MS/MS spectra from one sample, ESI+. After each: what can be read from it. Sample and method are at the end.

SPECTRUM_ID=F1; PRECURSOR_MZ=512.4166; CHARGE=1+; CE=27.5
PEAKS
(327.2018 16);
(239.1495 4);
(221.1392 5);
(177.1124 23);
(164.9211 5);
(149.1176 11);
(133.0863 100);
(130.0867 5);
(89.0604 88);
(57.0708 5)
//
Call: Ion C26H58NO8+, likely [M+NH4]+ of C26H54O8; structure open. Likely class: Organooxygen compounds. Confidence 0.93. RT = 145 s.
Structure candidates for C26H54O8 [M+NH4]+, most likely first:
  32% Dodecylheptaglycol, CCCCCCCCCCCCOCCOCCOCCOCCOCCOCCOCCO
  4% CCCCCCCCCCC(C)OCCOCCOCCOCCOCCOCCOCCO (in silico)
  64% other
Assigned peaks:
  327.2018 C14H31O8+
  239.1495 C10H23O6+
  221.1392 C10H21O5+
  177.1124 C8H17O4+
  149.1176 C7H17O3+
  133.0863 C6H13O3+
  89.0604 C4H9O2+
  57.0708 C4H9+

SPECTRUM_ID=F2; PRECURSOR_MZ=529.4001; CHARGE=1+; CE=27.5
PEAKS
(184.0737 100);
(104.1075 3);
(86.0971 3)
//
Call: Unassigned. RT = 193 s

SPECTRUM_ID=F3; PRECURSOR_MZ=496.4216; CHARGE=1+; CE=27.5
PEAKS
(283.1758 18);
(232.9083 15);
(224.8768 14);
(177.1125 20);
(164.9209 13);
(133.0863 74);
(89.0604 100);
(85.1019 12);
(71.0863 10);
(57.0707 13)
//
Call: Ion C26H58NO7+, likely [M+NH4]+ of C26H54O7; structure open. Confidence 0.90. RT = 171 s.
Structure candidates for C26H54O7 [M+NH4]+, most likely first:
  30% 3,6,9,12,15,18-Hexaoxadotriacontan-1-ol, CCCCCCCCCCCCCCOCCOCCOCCOCCOCCOCCO
  5% CCCCCCCCCCCCC(C)OCCOCCOCCOCCOCCOCCO (in silico)
  65% other
Assigned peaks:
  283.1758 C12H27O7+
  85.1019 C6H13+
  71.0863 C5H11+
  57.0707 C4H9+

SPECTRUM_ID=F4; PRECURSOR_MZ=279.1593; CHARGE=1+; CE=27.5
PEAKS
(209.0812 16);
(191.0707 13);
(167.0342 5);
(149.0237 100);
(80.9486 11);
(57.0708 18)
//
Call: Ion C16H23O4+, likely [M+H]+ of C16H22O4; structure open. Confidence 0.95. RT = 143 s.
Structure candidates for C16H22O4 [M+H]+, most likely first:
  6% 2-O-pentan-2-yl 1-O-propyl benzene-1,2-dicarboxylate, CCCOC(=O)c1ccccc1C(=O)OC(C)CCC
  4% Dibutyl phthalate, CCCCOC(=O)c1ccccc1C(=O)OCCCC
  3% Diisobutyl phthalate, CC(C)COC(=O)c1ccccc1C(=O)OCC(C)C
  87% other
Assigned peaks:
  209.0812 C11H13O4+ (C5H10 lost)
  191.0707 C11H11O3+ (C5H12O lost)
  167.0342 C8H7O4+
  149.0237 C8H5O3+
  57.0708 C4H9+

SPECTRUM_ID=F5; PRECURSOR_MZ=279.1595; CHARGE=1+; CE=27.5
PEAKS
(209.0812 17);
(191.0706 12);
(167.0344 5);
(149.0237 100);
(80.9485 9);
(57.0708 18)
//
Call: Ion C16H23O4+, likely [M+H]+ of C16H22O4; structure open. Likely class: Benzene and substituted derivatives. Confidence 0.95. RT = 185 s.
Structure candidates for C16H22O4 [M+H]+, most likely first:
  6% 2-O-pentan-2-yl 1-O-propyl benzene-1,2-dicarboxylate, CCCOC(=O)c1ccccc1C(=O)OC(C)CCC
  4% Dibutyl phthalate, CCCCOC(=O)c1ccccc1C(=O)OCCCC
  3% Diisobutyl phthalate, CC(C)COC(=O)c1ccccc1C(=O)OCC(C)C
  87% other
Assigned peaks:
  209.0812 C11H13O4+ (C5H10 lost)
  191.0706 C11H11O3+ (C5H12O lost)
  167.0344 C8H7O4+
  149.0237 C8H5O3+
  57.0708 C4H9+

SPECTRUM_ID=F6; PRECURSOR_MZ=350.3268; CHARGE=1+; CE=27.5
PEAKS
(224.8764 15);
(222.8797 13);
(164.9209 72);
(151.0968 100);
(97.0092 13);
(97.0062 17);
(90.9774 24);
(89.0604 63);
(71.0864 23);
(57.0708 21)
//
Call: Ion C19H44NO4+, likely [M+NH4]+ of C19H40O4; structure open. Confidence 0.91. RT = 125 s.
Structure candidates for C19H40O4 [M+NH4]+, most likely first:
  49% 2-[2-(2-tridecoxyethoxy)ethoxy]ethanol, CCCCCCCCCCCCCOCCOCCOCCO
  5% 2-[2-(2-tridecan-2-yloxyethoxy)ethoxy]ethanol, CCCCCCCCCCCC(C)OCCOCCOCCO
  46% other
Assigned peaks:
  151.0968 C6H15O4+
  71.0864 C5H11+
  57.0708 C4H9+

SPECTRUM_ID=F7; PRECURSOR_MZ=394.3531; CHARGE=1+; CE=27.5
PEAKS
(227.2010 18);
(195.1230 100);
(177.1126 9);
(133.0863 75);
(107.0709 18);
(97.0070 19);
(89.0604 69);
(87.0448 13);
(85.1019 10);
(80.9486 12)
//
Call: Ion C21H48NO5+, likely [M+NH4]+ of C21H44O5; structure open. Likely class: Organooxygen compounds. Confidence 0.94. RT = 155 s.
Structure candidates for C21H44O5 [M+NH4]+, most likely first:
  13% 2-[2-[2-(2-tridecoxyethoxy)ethoxy]ethoxy]ethanol, CCCCCCCCCCCCCOCCOCCOCCOCCO
  6% 2-[2-[2-(2-tridecan-7-yloxyethoxy)ethoxy]ethoxy]ethanol, CCCCCCC(CCCCCC)OCCOCCOCCOCCO
  4% CCCCCCCCCCCC(C)OCCOCCOCCOCCO (in silico)
  77% other
Assigned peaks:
  195.1230 C8H19O5+
  107.0709 C4H11O3+
  87.0448 C4H7O2+
  85.1019 C6H13+

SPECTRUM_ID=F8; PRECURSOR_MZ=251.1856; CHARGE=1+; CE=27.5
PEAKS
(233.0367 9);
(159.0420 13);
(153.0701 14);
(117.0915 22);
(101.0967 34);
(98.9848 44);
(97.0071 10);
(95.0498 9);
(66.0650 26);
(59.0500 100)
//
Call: Ion C12H27O5+, likely [M+H]+ of C12H26O5; structure open. Likely class: Organooxygen compounds. Confidence 0.96. RT = 155 s.
Structure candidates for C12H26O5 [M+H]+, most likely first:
  31% Tetrapropylene glycol, CC(O)COC(C)COC(C)COC(C)CO
  6% 1-[2-[2-(2-hydroxypropoxy)propoxy]propoxy]propan-2-ol, CC(O)COCC(C)OCC(C)OCC(C)O
  5% 3-[3-[3-(3-hydroxypropoxy)propoxy]propoxy]propan-1-ol, OCCCOCCCOCCCOCCCO
  3% CC(O)COC(C)COCC(C)OCC(C)O
  55% other
Assigned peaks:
  117.0915 C6H13O2+
  101.0967 C6H13O+
  95.0498 C6H7O+
  59.0500 C3H7O+

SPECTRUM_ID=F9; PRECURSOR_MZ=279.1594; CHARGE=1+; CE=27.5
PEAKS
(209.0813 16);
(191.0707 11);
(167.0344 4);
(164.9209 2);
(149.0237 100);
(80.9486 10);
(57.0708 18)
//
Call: Ion C16H23O4+, likely [M+H]+ of C16H22O4; structure open. Likely class: Benzene and substituted derivatives. Confidence 0.95. RT = 164 s.
Structure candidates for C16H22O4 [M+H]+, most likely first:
  6% 2-O-pentan-2-yl 1-O-propyl benzene-1,2-dicarboxylate, CCCOC(=O)c1ccccc1C(=O)OC(C)CCC
  4% Dibutyl phthalate, CCCCOC(=O)c1ccccc1C(=O)OCCCC
  3% Diisobutyl phthalate, CC(C)COC(=O)c1ccccc1C(=O)OCC(C)C
  87% other
Assigned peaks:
  209.0813 C11H13O4+ (C5H10 lost)
  191.0707 C11H11O3+ (C5H12O lost)
  167.0344 C8H7O4+
  149.0237 C8H5O3+
  57.0708 C4H9+

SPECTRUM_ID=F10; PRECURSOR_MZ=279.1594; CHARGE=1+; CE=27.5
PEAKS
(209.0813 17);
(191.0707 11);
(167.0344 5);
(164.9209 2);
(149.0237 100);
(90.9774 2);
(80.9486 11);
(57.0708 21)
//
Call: Ion C16H23O4+, likely [M+H]+ of C16H22O4; structure open. Likely class: Benzene and substituted derivatives. Confidence 0.95. RT = 153 s.
Structure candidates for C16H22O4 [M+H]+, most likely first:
  6% 2-O-pentan-2-yl 1-O-propyl benzene-1,2-dicarboxylate, CCCOC(=O)c1ccccc1C(=O)OC(C)CCC
  4% Dibutyl phthalate, CCCCOC(=O)c1ccccc1C(=O)OCCCC
  3% Diisobutyl phthalate, CC(C)COC(=O)c1ccccc1C(=O)OCC(C)C
  87% other
Assigned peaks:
  209.0813 C11H13O4+ (C5H10 lost)
  191.0707 C11H11O3+ (C5H12O lost)
  167.0344 C8H7O4+
  149.0237 C8H5O3+
  57.0708 C4H9+

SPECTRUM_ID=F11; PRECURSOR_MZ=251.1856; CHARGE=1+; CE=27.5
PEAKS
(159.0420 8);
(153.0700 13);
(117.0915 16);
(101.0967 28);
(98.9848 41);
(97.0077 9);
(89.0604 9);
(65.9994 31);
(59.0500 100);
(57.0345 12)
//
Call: Ion C12H27O5+, likely [M+H]+ of C12H26O5; structure open. Likely class: Organooxygen compounds. Confidence 0.96. RT = 130 s.
Structure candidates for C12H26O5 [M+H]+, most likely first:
  31% Tetrapropylene glycol, CC(O)COC(C)COC(C)COC(C)CO
  6% 1-[2-[2-(2-hydroxypropoxy)propoxy]propoxy]propan-2-ol, CC(O)COCC(C)OCC(C)OCC(C)O
  5% 3-[3-[3-(3-hydroxypropoxy)propoxy]propoxy]propan-1-ol, OCCCOCCCOCCCOCCCO
  3% CC(O)COC(C)COCC(C)OCC(C)O
  55% other
Assigned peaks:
  117.0915 C6H13O2+
  101.0967 C6H13O+
  89.0604 C4H9O2+
  59.0500 C3H7O+
  57.0345 C3H5O+

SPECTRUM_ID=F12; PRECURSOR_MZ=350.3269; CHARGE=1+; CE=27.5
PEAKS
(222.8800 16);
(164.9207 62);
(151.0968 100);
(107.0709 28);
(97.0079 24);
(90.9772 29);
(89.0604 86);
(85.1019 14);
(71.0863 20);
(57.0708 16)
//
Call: Ion C19H44NO4+, likely [M+NH4]+ of C19H40O4; structure open. Likely class: Organooxygen compounds. Confidence 0.91. RT = 149 s.
Structure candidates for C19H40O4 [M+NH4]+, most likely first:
  49% 2-[2-(2-tridecoxyethoxy)ethoxy]ethanol, CCCCCCCCCCCCCOCCOCCOCCO
  5% 2-[2-(2-tridecan-2-yloxyethoxy)ethoxy]ethanol, CCCCCCCCCCCC(C)OCCOCCOCCO
  46% other
Assigned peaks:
  151.0968 C6H15O4+
  107.0709 C4H11O3+
  85.1019 C6H13+
  71.0863 C5H11+
  57.0708 C4H9+

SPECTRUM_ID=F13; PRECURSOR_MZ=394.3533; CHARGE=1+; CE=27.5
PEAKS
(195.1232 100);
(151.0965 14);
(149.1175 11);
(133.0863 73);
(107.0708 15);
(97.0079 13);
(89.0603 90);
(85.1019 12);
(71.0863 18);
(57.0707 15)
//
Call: Ion C21H48NO5+, likely [M+NH4]+ of C21H44O5; structure open. Likely class: Organooxygen compounds. Confidence 0.95. RT = 186 s.
Structure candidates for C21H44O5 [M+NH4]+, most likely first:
  30% 2-[2-[2-(2-tridecoxyethoxy)ethoxy]ethoxy]ethanol, CCCCCCCCCCCCCOCCOCCOCCOCCO
  5% 2-[2-[2-[2-(11-methyldodecoxy)ethoxy]ethoxy]ethoxy]ethanol, CC(C)CCCCCCCCCCOCCOCCOCCOCCO
  65% other
Assigned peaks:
  195.1232 C8H19O5+
  151.0965 C6H15O4+
  149.1175 C7H17O3+
  107.0708 C4H11O3+
  85.1019 C6H13+
  71.0863 C5H11+
  57.0707 C4H9+

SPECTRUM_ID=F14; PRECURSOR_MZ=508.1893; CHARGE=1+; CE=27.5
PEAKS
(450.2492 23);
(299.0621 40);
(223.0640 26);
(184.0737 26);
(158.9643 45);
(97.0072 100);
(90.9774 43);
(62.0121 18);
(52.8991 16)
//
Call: No confident match or formula. RT = 196 s

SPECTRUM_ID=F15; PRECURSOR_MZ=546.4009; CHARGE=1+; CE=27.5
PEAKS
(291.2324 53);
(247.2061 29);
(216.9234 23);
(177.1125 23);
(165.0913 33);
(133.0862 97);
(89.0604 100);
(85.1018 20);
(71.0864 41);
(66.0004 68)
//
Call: Ion C29H56NO8+, likely [M+NH4]+ of C29H52O8; structure open. Likely class: Phenol ethers. Confidence 0.93. RT = 139 s.
Structure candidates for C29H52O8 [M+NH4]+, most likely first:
  49% CCCCCCCCCc1ccc(OCCOCCOCCOCCOCCOCCOCCO)cc1
  6% CCCCCCC(C)(C)c1ccc(OCCOCCOCCOCCOCCOCCOCCO)cc1
  5% CCC(C)CCC(CC)c1ccc(OCCOCCOCCOCCOCCOCCOCCO)cc1
  3% CC(C)CCCCCCc1ccc(OCCOCCOCCOCCOCCOCCOCCO)cc1
  37% other
Assigned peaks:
  291.2324 C19H31O2+
  247.2061 C17H27O+
  165.0913 C10H13O2+
  85.1018 C6H13+
  71.0864 C5H11+

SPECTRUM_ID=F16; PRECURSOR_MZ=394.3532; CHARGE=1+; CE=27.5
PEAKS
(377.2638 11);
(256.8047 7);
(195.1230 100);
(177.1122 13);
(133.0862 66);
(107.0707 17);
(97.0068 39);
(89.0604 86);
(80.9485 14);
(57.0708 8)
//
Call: Ion C21H48NO5+, likely [M+NH4]+ of C21H44O5; structure open. Likely class: Organooxygen compounds. Confidence 0.93. RT = 165 s.
Structure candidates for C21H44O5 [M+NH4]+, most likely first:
  13% 2-[2-[2-(2-tridecoxyethoxy)ethoxy]ethoxy]ethanol, CCCCCCCCCCCCCOCCOCCOCCOCCO
  6% 2-[2-[2-(2-tridecan-7-yloxyethoxy)ethoxy]ethoxy]ethanol, CCCCCCC(CCCCCC)OCCOCCOCCOCCO
  4% CCCCCCCCCCCC(C)OCCOCCOCCOCCO (in silico)
  77% other
Assigned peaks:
  195.1230 C8H19O5+
  107.0707 C4H11O3+
  57.0708 C4H9+

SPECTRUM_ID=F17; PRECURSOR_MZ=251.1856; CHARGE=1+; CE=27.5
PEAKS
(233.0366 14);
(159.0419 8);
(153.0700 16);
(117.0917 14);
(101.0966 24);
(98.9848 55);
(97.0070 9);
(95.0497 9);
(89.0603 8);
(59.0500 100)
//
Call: Ion C12H27O5+, likely [M+H]+ of C12H26O5; structure open. Likely class: Organooxygen compounds. Confidence 0.97. RT = 166 s.
Structure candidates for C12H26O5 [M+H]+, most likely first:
  31% Tetrapropylene glycol, CC(O)COC(C)COC(C)COC(C)CO
  6% 1-[2-[2-(2-hydroxypropoxy)propoxy]propoxy]propan-2-ol, CC(O)COCC(C)OCC(C)OCC(C)O
  5% 3-[3-[3-(3-hydroxypropoxy)propoxy]propoxy]propan-1-ol, OCCCOCCCOCCCOCCCO
  3% CC(O)COC(C)COCC(C)OCC(C)O
  55% other
Assigned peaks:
  117.0917 C6H13O2+
  101.0966 C6H13O+
  95.0497 C6H7O+
  89.0603 C4H9O2+
  59.0500 C3H7O+

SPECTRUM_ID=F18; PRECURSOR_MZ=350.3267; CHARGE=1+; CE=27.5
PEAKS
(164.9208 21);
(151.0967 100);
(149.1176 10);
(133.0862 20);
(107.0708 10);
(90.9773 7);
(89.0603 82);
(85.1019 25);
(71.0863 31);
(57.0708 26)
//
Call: Ion C19H44NO4+, likely [M+NH4]+ of C19H40O4; structure open. Likely class: Organooxygen compounds. Confidence 0.93. RT = 201 s.
Structure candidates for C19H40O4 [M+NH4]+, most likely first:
  49% 2-[2-(2-tridecoxyethoxy)ethoxy]ethanol, CCCCCCCCCCCCCOCCOCCOCCO
  5% 2-[2-(2-tridecan-2-yloxyethoxy)ethoxy]ethanol, CCCCCCCCCCCC(C)OCCOCCOCCO
  46% other
Assigned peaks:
  151.0967 C6H15O4+
  149.1176 C7H17O3+
  107.0708 C4H11O3+
  85.1019 C6H13+
  71.0863 C5H11+
  57.0708 C4H9+

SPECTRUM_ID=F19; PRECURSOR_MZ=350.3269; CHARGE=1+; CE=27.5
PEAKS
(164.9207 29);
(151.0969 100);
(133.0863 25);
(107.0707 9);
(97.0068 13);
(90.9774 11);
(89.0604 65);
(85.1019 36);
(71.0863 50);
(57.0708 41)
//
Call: Ion C19H44NO4+, likely [M+NH4]+ of C19H40O4; structure open. Likely class: Organooxygen compounds. Confidence 0.92. RT = 180 s.
Structure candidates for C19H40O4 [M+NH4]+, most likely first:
  49% 2-[2-(2-tridecoxyethoxy)ethoxy]ethanol, CCCCCCCCCCCCCOCCOCCOCCO
  5% 2-[2-(2-tridecan-2-yloxyethoxy)ethoxy]ethanol, CCCCCCCCCCCC(C)OCCOCCOCCO
  46% other
Assigned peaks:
  151.0969 C6H15O4+
  107.0707 C4H11O3+
  85.1019 C6H13+
  71.0863 C5H11+
  57.0708 C4H9+

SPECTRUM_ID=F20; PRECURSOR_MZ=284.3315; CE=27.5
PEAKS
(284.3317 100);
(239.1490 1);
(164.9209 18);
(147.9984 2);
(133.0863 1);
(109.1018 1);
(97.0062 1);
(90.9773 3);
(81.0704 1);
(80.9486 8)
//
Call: Unassigned. RT = 169 s

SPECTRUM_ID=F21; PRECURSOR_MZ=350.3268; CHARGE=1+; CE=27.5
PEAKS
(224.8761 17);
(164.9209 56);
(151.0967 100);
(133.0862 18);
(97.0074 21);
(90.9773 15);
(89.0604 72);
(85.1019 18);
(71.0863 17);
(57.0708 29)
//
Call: Ion C19H44NO4+, likely [M+NH4]+ of C19H40O4; structure open. Likely class: Organooxygen compounds. Confidence 0.93. RT = 170 s.
Structure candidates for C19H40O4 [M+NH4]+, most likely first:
  49% 2-[2-(2-tridecoxyethoxy)ethoxy]ethanol, CCCCCCCCCCCCCOCCOCCOCCO
  5% 2-[2-(2-tridecan-2-yloxyethoxy)ethoxy]ethanol, CCCCCCCCCCCC(C)OCCOCCOCCO
  46% other
Assigned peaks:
  151.0967 C6H15O4+
  85.1019 C6H13+
  71.0863 C5H11+
  57.0708 C4H9+

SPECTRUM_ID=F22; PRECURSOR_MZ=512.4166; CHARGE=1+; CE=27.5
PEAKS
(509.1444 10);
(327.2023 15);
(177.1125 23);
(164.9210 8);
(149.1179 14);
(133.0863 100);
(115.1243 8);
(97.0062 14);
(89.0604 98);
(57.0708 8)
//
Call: Ion C26H58NO8+, likely [M+NH4]+ of C26H54O8; structure open. Likely class: Organooxygen compounds. Confidence 0.91. RT = 157 s.
Structure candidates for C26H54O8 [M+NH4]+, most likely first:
  32% Dodecylheptaglycol, CCCCCCCCCCCCOCCOCCOCCOCCOCCOCCOCCO
  4% CCCCCCCCCCC(C)OCCOCCOCCOCCOCCOCCOCCO (in silico)
  64% other
Assigned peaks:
  327.2023 C14H31O8+
  177.1125 C8H17O4+
  149.1179 C7H17O3+
  133.0863 C6H13O3+
  89.0604 C4H9O2+
  57.0708 C4H9+

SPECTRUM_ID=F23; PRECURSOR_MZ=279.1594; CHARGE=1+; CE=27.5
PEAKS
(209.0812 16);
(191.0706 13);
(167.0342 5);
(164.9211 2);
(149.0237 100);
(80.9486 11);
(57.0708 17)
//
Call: Ion C16H23O4+, likely [M+H]+ of C16H22O4; structure open. Likely class: Benzene and substituted derivatives. Confidence 0.95. RT = 132 s.
Structure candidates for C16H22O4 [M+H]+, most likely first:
  6% 2-O-pentan-2-yl 1-O-propyl benzene-1,2-dicarboxylate, CCCOC(=O)c1ccccc1C(=O)OC(C)CCC
  4% Dibutyl phthalate, CCCCOC(=O)c1ccccc1C(=O)OCCCC
  3% Diisobutyl phthalate, CC(C)COC(=O)c1ccccc1C(=O)OCC(C)C
  87% other
Assigned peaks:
  209.0812 C11H13O4+ (C5H10 lost)
  191.0706 C11H11O3+ (C5H12O lost)
  167.0342 C8H7O4+
  149.0237 C8H5O3+
  57.0708 C4H9+

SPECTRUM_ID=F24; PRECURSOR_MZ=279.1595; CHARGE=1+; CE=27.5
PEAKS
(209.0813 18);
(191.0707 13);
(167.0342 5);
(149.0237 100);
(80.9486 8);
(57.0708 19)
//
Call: Ion C16H23O4+, likely [M+H]+ of C16H22O4; structure open. Confidence 0.95. RT = 196 s.
Structure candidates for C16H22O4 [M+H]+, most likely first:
  6% 2-O-pentan-2-yl 1-O-propyl benzene-1,2-dicarboxylate, CCCOC(=O)c1ccccc1C(=O)OC(C)CCC
  4% Dibutyl phthalate, CCCCOC(=O)c1ccccc1C(=O)OCCCC
  3% Diisobutyl phthalate, CC(C)COC(=O)c1ccccc1C(=O)OCC(C)C
  87% other
Assigned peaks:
  209.0813 C11H13O4+ (C5H10 lost)
  191.0707 C11H11O3+ (C5H12O lost)
  167.0342 C8H7O4+
  149.0237 C8H5O3+
  57.0708 C4H9+

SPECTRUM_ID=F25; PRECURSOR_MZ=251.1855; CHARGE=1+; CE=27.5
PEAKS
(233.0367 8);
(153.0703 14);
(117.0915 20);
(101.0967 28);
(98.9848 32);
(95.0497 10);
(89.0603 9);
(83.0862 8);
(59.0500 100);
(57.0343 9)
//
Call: Ion C12H27O5+, likely [M+H]+ of C12H26O5; structure open. Likely class: Organooxygen compounds. Confidence 0.98. RT = 142 s.
Structure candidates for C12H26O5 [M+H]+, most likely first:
  31% Tetrapropylene glycol, CC(O)COC(C)COC(C)COC(C)CO
  6% 1-[2-[2-(2-hydroxypropoxy)propoxy]propoxy]propan-2-ol, CC(O)COCC(C)OCC(C)OCC(C)O
  5% 3-[3-[3-(3-hydroxypropoxy)propoxy]propoxy]propan-1-ol, OCCCOCCCOCCCOCCCO
  3% CC(O)COC(C)COCC(C)OCC(C)O
  55% other
Assigned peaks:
  117.0915 C6H13O2+
  101.0967 C6H13O+
  95.0497 C6H7O+
  89.0603 C4H9O2+
  83.0862 C6H11+
  59.0500 C3H7O+
  57.0343 C3H5O+

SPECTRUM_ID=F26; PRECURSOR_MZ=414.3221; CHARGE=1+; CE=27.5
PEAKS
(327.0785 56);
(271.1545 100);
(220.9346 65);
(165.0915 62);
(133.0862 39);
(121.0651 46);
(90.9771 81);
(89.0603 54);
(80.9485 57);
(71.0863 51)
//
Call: Ion C23H44NO5+, likely [M+NH4]+ of C23H40O5; structure open. Confidence 0.94. RT = 147 s.
Assigned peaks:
  271.1545 C14H23O5+
  165.0915 C10H13O2+
  121.0651 C8H9O+
  71.0863 C5H11+

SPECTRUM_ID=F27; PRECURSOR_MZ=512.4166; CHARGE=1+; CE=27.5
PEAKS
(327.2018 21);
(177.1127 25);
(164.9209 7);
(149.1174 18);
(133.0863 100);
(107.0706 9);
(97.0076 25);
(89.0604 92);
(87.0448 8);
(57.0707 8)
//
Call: Ion C26H58NO8+, likely [M+NH4]+ of C26H54O8; structure open. Likely class: Organooxygen compounds. Confidence 0.92. RT = 167 s.
Structure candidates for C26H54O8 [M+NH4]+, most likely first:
  32% Dodecylheptaglycol, CCCCCCCCCCCCOCCOCCOCCOCCOCCOCCOCCO
  4% CCCCCCCCCCC(C)OCCOCCOCCOCCOCCOCCOCCO (in silico)
  64% other
Assigned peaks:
  327.2018 C14H31O8+
  177.1127 C8H17O4+
  149.1174 C7H17O3+
  133.0863 C6H13O3+
  107.0706 C4H11O3+
  89.0604 C4H9O2+
  87.0448 C4H7O2+
  57.0707 C4H9+

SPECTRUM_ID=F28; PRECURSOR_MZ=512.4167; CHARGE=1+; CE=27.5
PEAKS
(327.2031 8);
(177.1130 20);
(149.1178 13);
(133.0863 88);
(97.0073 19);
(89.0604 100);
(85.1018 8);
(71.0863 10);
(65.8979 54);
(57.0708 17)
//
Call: Ion C26H58NO8+, likely [M+NH4]+ of C26H54O8; structure open. Likely class: Organooxygen compounds. Confidence 0.91. RT = 188 s.
Structure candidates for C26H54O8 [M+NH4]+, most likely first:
  32% Dodecylheptaglycol, CCCCCCCCCCCCOCCOCCOCCOCCOCCOCCOCCO
  4% CCCCCCCCCCC(C)OCCOCCOCCOCCOCCOCCOCCO (in silico)
  64% other
Assigned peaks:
  327.2031 C14H31O8+
  177.1130 C8H17O4+
  149.1178 C7H17O3+
  133.0863 C6H13O3+
  89.0604 C4H9O2+
  85.1018 C6H13+
  71.0863 C5H11+
  57.0708 C4H9+

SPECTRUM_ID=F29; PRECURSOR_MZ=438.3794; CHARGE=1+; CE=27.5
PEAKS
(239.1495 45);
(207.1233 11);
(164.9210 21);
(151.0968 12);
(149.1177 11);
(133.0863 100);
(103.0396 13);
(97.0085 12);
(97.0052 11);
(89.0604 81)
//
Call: Ion C23H52NO6+, likely [M+NH4]+ of C23H48O6; structure open. Likely class: Organooxygen compounds. Confidence 0.91. RT = 141 s.
Structure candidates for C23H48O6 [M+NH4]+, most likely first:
  31% 2-[2-[2-[2-(2-tridecoxyethoxy)ethoxy]ethoxy]ethoxy]ethanol, CCCCCCCCCCCCCOCCOCCOCCOCCOCCO
  5% CCCCCCCCCCCC(C)OCCOCCOCCOCCOCCO (in silico)
  64% other
Assigned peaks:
  239.1495 C10H23O6+
  207.1233 C9H19O5+
  151.0968 C6H15O4+
  149.1177 C7H17O3+
  103.0396 C4H7O3+

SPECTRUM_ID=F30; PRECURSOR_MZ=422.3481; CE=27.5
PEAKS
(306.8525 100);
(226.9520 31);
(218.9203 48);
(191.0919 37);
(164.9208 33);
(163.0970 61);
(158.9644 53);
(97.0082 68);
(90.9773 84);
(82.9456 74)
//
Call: Not annotated. RT = 139 s

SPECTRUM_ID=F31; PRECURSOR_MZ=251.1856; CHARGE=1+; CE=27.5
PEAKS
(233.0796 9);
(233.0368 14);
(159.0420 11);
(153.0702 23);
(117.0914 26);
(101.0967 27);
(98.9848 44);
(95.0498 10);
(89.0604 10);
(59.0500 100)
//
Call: Ion C12H27O5+, likely [M+H]+ of C12H26O5; structure open. Confidence 0.96. RT = 186 s.
Structure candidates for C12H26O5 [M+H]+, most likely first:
  31% Tetrapropylene glycol, CC(O)COC(C)COC(C)COC(C)CO
  6% 1-[2-[2-(2-hydroxypropoxy)propoxy]propoxy]propan-2-ol, CC(O)COCC(C)OCC(C)OCC(C)O
  5% 3-[3-[3-(3-hydroxypropoxy)propoxy]propoxy]propan-1-ol, OCCCOCCCOCCCOCCCO
  3% CC(O)COC(C)COCC(C)OCC(C)O
  55% other
Assigned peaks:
  117.0914 C6H13O2+
  101.0967 C6H13O+
  95.0498 C6H7O+
  89.0604 C4H9O2+
  59.0500 C3H7O+

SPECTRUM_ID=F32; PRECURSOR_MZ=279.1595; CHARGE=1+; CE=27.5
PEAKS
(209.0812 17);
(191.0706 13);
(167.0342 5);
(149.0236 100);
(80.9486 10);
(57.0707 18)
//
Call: Ion C16H23O4+, likely [M+H]+ of C16H22O4; structure open. Likely class: Benzene and substituted derivatives. Confidence 0.95. RT = 174 s.
Structure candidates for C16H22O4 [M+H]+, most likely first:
  6% 2-O-pentan-2-yl 1-O-propyl benzene-1,2-dicarboxylate, CCCOC(=O)c1ccccc1C(=O)OC(C)CCC
  4% Dibutyl phthalate, CCCCOC(=O)c1ccccc1C(=O)OCCCC
  3% Diisobutyl phthalate, CC(C)COC(=O)c1ccccc1C(=O)OCC(C)C
  87% other
Assigned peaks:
  209.0812 C11H13O4+ (C5H10 lost)
  191.0706 C11H11O3+ (C5H12O lost)
  167.0342 C8H7O4+
  149.0236 C8H5O3+
  57.0707 C4H9+

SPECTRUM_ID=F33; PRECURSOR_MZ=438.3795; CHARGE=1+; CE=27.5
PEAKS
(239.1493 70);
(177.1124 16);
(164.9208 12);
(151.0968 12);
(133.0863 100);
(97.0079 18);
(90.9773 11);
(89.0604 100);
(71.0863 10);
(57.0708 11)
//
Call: Ion C23H52NO6+, likely [M+NH4]+ of C23H48O6; structure open. Likely class: Organooxygen compounds. Confidence 0.91. RT = 193 s.
Structure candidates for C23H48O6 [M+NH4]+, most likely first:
  30% 2-[2-[2-[2-(2-tridecoxyethoxy)ethoxy]ethoxy]ethoxy]ethanol, CCCCCCCCCCCCCOCCOCCOCCOCCOCCO
  7% CCCCCCCCCCCC(C)OCCOCCOCCOCCOCCO (in silico)
  63% other
Assigned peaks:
  239.1493 C10H23O6+
  151.0968 C6H15O4+
  71.0863 C5H11+
  57.0708 C4H9+

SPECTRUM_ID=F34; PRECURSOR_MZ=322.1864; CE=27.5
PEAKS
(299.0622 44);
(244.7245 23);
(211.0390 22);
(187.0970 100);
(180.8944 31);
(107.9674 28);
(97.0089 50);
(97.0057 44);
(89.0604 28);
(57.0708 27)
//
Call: Unassigned. RT = 192 s

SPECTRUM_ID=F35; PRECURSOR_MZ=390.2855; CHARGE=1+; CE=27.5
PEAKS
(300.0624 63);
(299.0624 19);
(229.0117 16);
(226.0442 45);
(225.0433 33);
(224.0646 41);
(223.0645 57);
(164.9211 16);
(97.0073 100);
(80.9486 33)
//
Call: Unknown. RT = 133 s

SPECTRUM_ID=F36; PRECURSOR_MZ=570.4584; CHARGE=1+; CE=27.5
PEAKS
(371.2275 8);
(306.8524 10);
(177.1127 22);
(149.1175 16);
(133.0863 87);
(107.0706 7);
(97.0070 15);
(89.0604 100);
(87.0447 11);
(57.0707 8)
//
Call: Ion C29H64NO9+, likely [M+NH4]+ of C29H60O9; structure open. Likely class: Organooxygen compounds. Confidence 0.92. RT = 189 s.
Structure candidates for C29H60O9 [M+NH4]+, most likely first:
  18% CCCCCCCCCCCCCOCCOCCOCCOCCOCCOCCOCCOCCO
  10% CCCCCCCCCCCC(C)OCCOCCOCCOCCOCCOCCOCCOCCO
  5% CCCCCCCCCCOCCOCCOCCOCCOCCOCCOCCOCCOC(C)C
  3% CC(C)CCCCCCCCCCOCCOCCOCCOCCOCCOCCOCCOCCO
  64% other
Assigned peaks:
  371.2275 C16H35O9+
  177.1127 C8H17O4+
  149.1175 C7H17O3+
  133.0863 C6H13O3+
  107.0706 C4H11O3+
  89.0604 C4H9O2+
  87.0447 C4H7O2+
  57.0707 C4H9+

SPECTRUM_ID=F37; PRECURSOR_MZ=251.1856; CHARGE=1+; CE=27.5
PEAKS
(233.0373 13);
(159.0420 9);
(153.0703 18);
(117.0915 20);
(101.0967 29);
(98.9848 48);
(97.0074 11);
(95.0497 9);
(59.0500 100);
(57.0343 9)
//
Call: Ion C12H27O5+, likely [M+H]+ of C12H26O5; structure open. Likely class: Organooxygen compounds. Confidence 0.97. RT = 198 s.
Structure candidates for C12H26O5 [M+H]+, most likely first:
  31% Tetrapropylene glycol, CC(O)COC(C)COC(C)COC(C)CO
  6% 1-[2-[2-(2-hydroxypropoxy)propoxy]propoxy]propan-2-ol, CC(O)COCC(C)OCC(C)OCC(C)O
  5% 3-[3-[3-(3-hydroxypropoxy)propoxy]propoxy]propan-1-ol, OCCCOCCCOCCCOCCCO
  3% CC(O)COC(C)COCC(C)OCC(C)O
  55% other
Assigned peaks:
  117.0915 C6H13O2+
  101.0967 C6H13O+
  95.0497 C6H7O+
  59.0500 C3H7O+
  57.0343 C3H5O+

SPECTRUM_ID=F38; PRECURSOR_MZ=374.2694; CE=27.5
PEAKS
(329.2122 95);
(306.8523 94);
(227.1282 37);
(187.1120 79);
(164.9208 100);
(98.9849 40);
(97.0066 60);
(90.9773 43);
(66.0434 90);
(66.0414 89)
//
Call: Unassigned. RT = 136 s

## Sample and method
Sample origin: Homo sapiens
MS platform: Thermo Q Exactive Orbitrap
Preparation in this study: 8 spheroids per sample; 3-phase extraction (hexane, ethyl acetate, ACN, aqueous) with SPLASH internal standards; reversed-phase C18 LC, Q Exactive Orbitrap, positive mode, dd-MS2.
This injection: extract: ACN phase; material: Adipocyte spheroids; strain: TERT-hWA; method: ACN phase; reversed phase C18; positive mode; time: day 0; treatment: adipogenic differentiation cocktail
Study: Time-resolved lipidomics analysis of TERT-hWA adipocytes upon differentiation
